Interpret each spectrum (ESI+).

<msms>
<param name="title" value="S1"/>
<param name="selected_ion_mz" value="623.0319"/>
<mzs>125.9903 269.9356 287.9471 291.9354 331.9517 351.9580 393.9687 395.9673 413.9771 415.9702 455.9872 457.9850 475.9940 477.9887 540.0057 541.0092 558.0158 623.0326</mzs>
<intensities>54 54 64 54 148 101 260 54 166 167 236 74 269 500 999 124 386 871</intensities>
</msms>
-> Unassigned. RT 7.6 min.

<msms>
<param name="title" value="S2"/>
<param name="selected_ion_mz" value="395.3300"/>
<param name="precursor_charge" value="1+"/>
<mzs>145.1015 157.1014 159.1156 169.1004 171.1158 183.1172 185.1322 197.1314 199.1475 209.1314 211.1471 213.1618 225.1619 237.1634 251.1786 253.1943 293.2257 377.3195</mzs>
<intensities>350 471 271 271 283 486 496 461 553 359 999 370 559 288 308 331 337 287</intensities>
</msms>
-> The ion is C28H43O+. Class: Steroids and steroid derivatives. RT 7.9 min.
Structure candidates, most likely first: 0.18 Cerevisterol, CC(C)C(C)C=CC(C)C1CCC2C3=CC(O)C4(O)CC(O)CCC4(C)C3CCC21C as [M+H-2H2O]+ | 0.14 ergosta-5,7,22,24(28)-tetraen-3beta-ol, C=C(C=CC(C)C1CCC2C3=CC=C4CC(O)CCC4(C)C3CCC21C)C(C)C as [M+H]+ | 0.06 2beta,3beta,12alpha-trihydroxyergosta-7,22-diene, CC(C)C(C)C=CC(C)C1CCC2C3=CCC4CC(O)C(O)CC4(C)C3CC(O)C21C as [M+H-2H2O]+ | 0.62 other
Fragment ions: m/z 145.1015 C11H13+ | m/z 157.1014 C12H13+ | m/z 159.1156 C12H15+ | m/z 169.1004 C13H13+ | m/z 171.1158 C13H15+ | m/z 183.1172 C14H15+ | m/z 185.1322 C14H17+ | m/z 197.1314 C15H17+ | m/z 199.1475 C15H19+ | m/z 209.1314 C16H17+ | m/z 211.1471 C16H19+ | m/z 237.1634 C18H21+ | m/z 251.1786 C19H23+ | m/z 253.1943 C19H25+ | m/z 293.2257 C22H29+ | m/z 377.3195 C28H41+ loss of H2O

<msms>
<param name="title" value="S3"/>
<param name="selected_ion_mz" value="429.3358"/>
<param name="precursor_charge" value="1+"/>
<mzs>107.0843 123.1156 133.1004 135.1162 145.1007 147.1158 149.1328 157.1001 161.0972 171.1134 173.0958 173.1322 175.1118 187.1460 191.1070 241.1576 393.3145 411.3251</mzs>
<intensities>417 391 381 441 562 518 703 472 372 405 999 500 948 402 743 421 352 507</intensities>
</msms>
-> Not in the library, but it fragments like 7-Oxocholesterol (CC(C)CCCC(C)C1CCC2C3C(=O)C=C4CC(O)CCC4(C)C3CCC12C) offset by +27.9949 = +CO. So [M+H]+ of C28H44O3. The link is tentative. RT 7.9 min.
Fragment ions: m/z 107.0843 C8H11+ | m/z 123.1156 C9H15+ | m/z 133.1004 C10H13+ | m/z 135.1162 C10H15+ | m/z 145.1007 C11H13+ | m/z 147.1158 C11H15+ | m/z 149.1328 C11H17+ | m/z 157.1001 C12H13+ | m/z 173.0958 C12H13O+ | m/z 173.1322 C13H17+ | m/z 175.1118 C12H15O+ | m/z 191.1070 C12H15O2+ | m/z 241.1576 C17H21O+ | m/z 393.3145 C28H41O+ loss of 2 H2O | m/z 411.3251 C28H43O2+ loss of H2O

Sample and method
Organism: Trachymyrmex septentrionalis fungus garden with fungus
MS platform: maXis
Sample: extract: dichloromethane-methanol 2:1; material: fungus garden; method: C18 reverse phase, ESI positive, maXis Q-TOF; strain: JKS1884
Project: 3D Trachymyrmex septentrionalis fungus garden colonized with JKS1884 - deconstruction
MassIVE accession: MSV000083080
